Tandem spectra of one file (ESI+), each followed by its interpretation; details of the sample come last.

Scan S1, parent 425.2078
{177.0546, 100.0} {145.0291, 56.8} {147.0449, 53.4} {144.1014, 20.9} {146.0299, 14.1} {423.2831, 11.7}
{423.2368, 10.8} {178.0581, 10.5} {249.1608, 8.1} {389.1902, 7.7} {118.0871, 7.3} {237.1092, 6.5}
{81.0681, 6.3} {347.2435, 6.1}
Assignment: Ion C24H29N2O5+, likely [M+H]+ of C24H28N2O5; structure open. Likely class: Cinnamic acids and derivatives. Confidence 0.93. tR 255 s.
Peaks: 118.0871 C5H12NO2+; 144.1014 C7H14NO2+; 145.0291 C9H5O2+; 147.0449 C9H7O2+; 177.0546 C10H9O3+; 249.1608 C14H21N2O2+; 389.1902 C24H25N2O3+ loss of 2 H2O
Structure candidates for C24H28N2O5 [M+H]+, most likely first: 0.22 COc1cc(C=CC(=O)NCCCCCNC(=O)C=Cc2ccc(O)cc2)ccc1O (in silico); 0.78 something else

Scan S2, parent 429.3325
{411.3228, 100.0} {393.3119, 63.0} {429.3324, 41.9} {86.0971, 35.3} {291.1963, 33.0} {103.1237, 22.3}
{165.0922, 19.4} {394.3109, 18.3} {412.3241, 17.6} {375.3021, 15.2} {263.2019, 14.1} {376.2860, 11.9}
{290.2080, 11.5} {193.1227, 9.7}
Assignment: Ion C23H45N2O5+, likely [M+H]+ of C23H44N2O5; structure open. Confidence 0.73. tR 269 s.
Peaks: 86.0971 C5H12N+; 103.1237 C5H15N2+; 165.0922 C10H13O2+; 193.1227 C12H17O2+; 375.3021 C23H39N2O2+ loss of 3 H2O; 376.2860 C23H38NO3+ loss of 2 H2O + NH3; 393.3119 C23H41N2O3+ loss of 2 H2O; 411.3228 C23H43N2O4+ loss of H2O; 429.3324 C23H45N2O5+ precursor

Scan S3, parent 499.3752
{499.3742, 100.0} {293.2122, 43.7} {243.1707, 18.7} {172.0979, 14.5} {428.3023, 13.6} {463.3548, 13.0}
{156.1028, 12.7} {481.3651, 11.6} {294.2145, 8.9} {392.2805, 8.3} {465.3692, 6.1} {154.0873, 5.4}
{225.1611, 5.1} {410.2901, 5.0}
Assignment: The ion is C27H51N2O6+. Likely class: Fatty Acyls. Confidence 0.95. tR 272 s.
Peaks: 154.0873 C8H12NO2+; 156.1028 C8H14NO2+; 172.0979 C8H14NO3+; 225.1611 C12H21N2O2+; 243.1707 C12H23N2O3+; 293.2122 C18H29O3+; 410.2901 C23H40NO5+ loss of C4H11NO; 428.3023 C23H42NO6+ loss of C4H9N; 463.3548 C27H47N2O4+ loss of 2 H2O; 481.3651 C27H49N2O5+ loss of H2O; 499.3742 C27H51N2O6+ precursor

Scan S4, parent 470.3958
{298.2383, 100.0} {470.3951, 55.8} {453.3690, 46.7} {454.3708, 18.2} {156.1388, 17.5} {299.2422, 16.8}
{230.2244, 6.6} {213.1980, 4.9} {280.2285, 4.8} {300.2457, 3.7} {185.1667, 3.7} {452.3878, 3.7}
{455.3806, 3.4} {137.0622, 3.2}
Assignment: Ion formula probably C26H52N3O4+. Confidence 0.60. tR 290 s.
Peaks: 156.1388 C9H18NO+; 213.1980 C12H25N2O+; 230.2244 C12H28N3O+; 280.2285 C17H30NO2+; 298.2383 C17H32NO3+; 453.3690 C26H49N2O4+ loss of NH3; 470.3951 C26H52N3O4+ precursor

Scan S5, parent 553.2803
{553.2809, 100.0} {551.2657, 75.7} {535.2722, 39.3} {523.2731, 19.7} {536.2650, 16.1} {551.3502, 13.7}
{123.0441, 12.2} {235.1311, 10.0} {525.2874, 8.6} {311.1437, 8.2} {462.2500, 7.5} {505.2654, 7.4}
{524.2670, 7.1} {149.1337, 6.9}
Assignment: Level 4: C26H33FN10O3 | [M+H]+. tR 476 s.
Peaks: 123.0441 C7H7O2+; 505.2654 C26H33N8O3+ loss of HFN2; 523.2731 C25H32FN10O2+ loss of CH2O; 525.2874 C25H34FN10O2+ loss of CO; 535.2722 C26H32FN10O2+ loss of H2O; 553.2809 C26H34FN10O3+ precursor

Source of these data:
Sample origin: Ceratotherium simum simum
Mass spectrometer: maXis
Study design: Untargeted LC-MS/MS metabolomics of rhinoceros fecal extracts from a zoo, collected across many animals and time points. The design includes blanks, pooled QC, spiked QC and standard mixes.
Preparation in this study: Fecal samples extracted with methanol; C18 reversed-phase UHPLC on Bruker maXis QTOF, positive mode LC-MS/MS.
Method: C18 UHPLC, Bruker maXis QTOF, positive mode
Extract: methanol
Material: feces
Title: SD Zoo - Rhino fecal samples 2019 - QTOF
